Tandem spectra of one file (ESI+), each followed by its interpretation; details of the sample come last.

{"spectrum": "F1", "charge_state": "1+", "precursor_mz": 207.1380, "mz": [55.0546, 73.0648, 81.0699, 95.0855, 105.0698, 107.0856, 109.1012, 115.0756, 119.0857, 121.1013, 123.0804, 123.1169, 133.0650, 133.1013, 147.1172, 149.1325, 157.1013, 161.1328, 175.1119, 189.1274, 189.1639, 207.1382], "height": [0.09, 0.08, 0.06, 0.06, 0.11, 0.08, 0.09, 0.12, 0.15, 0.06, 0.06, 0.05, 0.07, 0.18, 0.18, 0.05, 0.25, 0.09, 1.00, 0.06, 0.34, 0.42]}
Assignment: Composition C13H19O2+; not identified further. RT = 1253 s.
Annotated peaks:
- 55.0546: C4H7+
- 73.0648: C4H9O+
- 81.0699: C6H9+
- 95.0855: C7H11+
- 105.0698: C8H9+
- 107.0856: C8H11+
- 109.1012: C8H13+
- 115.0756: C6H11O2+
- 119.0857: C9H11+
- 121.1013: C9H13+
- 123.0804: C8H11O+
- 123.1169: C9H15+
- 133.0650: C9H9O+
- 133.1013: C10H13+
- 147.1172: C11H15+
- 149.1325: C11H17+
- 157.1013: C12H13+
- 161.1328: C12H17+
- 175.1119: C12H15O+
- 189.1274: C13H17O+
- 207.1382: precursor

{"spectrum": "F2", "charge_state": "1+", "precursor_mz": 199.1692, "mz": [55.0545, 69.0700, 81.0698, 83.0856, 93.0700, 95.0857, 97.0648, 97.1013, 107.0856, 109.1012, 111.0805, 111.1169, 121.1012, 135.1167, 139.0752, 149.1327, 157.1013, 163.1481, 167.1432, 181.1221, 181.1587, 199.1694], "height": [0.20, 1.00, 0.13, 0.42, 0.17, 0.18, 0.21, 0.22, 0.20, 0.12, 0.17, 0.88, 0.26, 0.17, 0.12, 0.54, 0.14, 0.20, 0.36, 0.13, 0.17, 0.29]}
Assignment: Likely formula C12H22O2 ([M+H]+, ion C12H23O2+). RT = 1255 s.
Annotated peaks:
- 55.0545: C4H7+
- 69.0700: C5H9+
- 81.0698: C6H9+
- 83.0856: C6H11+
- 93.0700: C7H9+
- 95.0857: C7H11+
- 97.0648: C6H9O+
- 97.1013: C7H13+
- 107.0856: C8H11+
- 109.1012: C8H13+
- 111.0805: C7H11O+
- 111.1169: C8H15+
- 121.1012: C9H13+
- 135.1167: C10H15+
- 149.1327: C11H17+
- 163.1481: C12H19+
- 167.1432: C11H19O+
- 181.1587: C12H21O+
- 199.1694: precursor

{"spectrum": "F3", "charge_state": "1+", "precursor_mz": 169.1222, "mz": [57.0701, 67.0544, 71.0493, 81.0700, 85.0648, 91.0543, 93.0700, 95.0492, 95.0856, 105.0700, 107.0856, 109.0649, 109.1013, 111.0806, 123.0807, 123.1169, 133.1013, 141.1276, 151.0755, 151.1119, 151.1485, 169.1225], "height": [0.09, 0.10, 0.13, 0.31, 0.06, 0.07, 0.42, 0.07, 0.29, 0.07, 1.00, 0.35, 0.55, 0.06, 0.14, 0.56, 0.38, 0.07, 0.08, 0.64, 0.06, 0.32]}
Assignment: Composition C10H17O2+; not identified further. RT = 1255 s.
Annotated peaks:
- 57.0701: C4H9+
- 67.0544: C5H7+
- 71.0493: C4H7O+
- 81.0700: C6H9+
- 85.0648: C5H9O+
- 91.0543: C7H7+
- 93.0700: C7H9+
- 95.0492: C6H7O+
- 95.0856: C7H11+
- 105.0700: C8H9+
- 107.0856: C8H11+
- 109.0649: C7H9O+
- 109.1013: C8H13+
- 111.0806: C7H11O+
- 123.0807: C8H11O+
- 123.1169: C9H15+
- 133.1013: C10H13+
- 141.1276: C9H17O+
- 151.1119: C10H15O+
- 169.1225: precursor

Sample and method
Listed for the study as a whole: Synechococcus, environmental samples
Mass spectrometer: Q Exactive HF
Preparation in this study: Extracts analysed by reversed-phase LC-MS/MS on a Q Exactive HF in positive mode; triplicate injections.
Method: positive mode LC-MS/MS, Q Exactive HF
Title: DOM Interlab-LCMS 2021 - Lab24
MassIVE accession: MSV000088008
